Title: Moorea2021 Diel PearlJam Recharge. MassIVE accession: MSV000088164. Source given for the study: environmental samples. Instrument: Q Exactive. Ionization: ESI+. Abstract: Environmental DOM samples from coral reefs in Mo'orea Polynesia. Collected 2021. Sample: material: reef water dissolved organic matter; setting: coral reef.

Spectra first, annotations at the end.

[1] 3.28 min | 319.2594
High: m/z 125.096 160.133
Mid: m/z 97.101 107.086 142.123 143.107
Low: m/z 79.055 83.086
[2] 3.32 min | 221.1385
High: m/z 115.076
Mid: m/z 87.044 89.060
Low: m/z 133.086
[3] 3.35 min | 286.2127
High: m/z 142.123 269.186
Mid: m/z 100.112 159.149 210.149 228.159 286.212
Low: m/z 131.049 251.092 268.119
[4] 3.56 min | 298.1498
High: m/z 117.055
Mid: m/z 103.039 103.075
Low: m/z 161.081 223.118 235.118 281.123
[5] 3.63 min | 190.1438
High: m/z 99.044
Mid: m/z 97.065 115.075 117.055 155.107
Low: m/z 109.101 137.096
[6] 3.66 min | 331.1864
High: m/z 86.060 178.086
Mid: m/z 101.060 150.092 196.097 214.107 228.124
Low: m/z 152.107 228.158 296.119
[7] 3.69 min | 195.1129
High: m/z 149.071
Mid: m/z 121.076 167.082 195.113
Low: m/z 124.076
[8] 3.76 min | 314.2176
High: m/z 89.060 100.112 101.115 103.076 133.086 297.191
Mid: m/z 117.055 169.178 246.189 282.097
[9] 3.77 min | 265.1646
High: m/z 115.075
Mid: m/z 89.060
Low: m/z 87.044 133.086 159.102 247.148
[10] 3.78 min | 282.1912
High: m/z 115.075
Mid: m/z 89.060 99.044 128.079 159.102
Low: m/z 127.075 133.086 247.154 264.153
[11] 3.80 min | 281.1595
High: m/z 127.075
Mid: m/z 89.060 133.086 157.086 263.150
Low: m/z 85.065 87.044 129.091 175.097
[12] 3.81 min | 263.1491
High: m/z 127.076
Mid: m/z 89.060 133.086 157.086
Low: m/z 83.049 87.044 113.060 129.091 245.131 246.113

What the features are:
1 (319.2594): Ion formula C16H35N2O4+; adduct and structure open. Confidence 1.00.
2 (221.1385): Likely formula C10H20O5 ([M+H]+, ion C10H21O5+). Confidence 0.91.
Structure candidates for C10H20O5 [M+H]+, most likely first: 4-[2-[2-(2-hydroxyethoxy)ethoxy]ethoxy]butan-2-one, CC(=O)CCOCCOCCOCCO (0.46); 2-[2-[2-(2-ethenoxyethoxy)ethoxy]ethoxy]ethanol, C=COCCOCCOCCOCCO (0.09); something else (0.45)
3 (286.2127): Likely formula C14H27N3O3 ([M+H]+, ion C14H28N3O3+).
4 (298.1498): Ion formula C11H24NO8+; adduct and structure open. Class: Carboxylic acids and derivatives.
5 (190.1438): Ion formula C9H20NO3+; adduct and structure open. Confidence 1.00.
6 (331.1864): Likely formula C15H26N2O6 ([M+H]+, ion C15H27N2O6+). Confidence 0.96.
Structure candidates for C15H26N2O6 [M+H]+, most likely first: O=C(O)CCCNC(=O)CCCCCC(=O)NCCCC(=O)O (0.10); something else (0.90)
7 (195.1129): Likely formula C10H14N2O2 ([M+H]+, ion C10H15N2O2+).
8 (314.2176): Ion formula C13H32NO7+; adduct and structure open.
9 (265.1646): Ion formula C12H25O6+; adduct and structure open. Confidence 1.00.
10 (282.1912): Likely formula C12H24O6 ([M+NH4]+, ion C12H28NO6+).
Structure candidates for C12H24O6 [M+NH4]+, most likely first: 2-[2-[2-(2-hydroxyethoxy)ethoxy]ethoxy]ethyl butanoate, CCCC(=O)OCCOCCOCCOCCO (0.26); CC(=O)CCOCCOCCOCCOCCO (0.13); CC(C)C(=O)OCCOCCOCCOCCO (0.13); something else (0.48)
11 (281.1595): Ion formula C12H25O7+; adduct and structure open.
12 (263.1491): Ion formula C12H23O6+; adduct and structure open. Confidence 0.99.
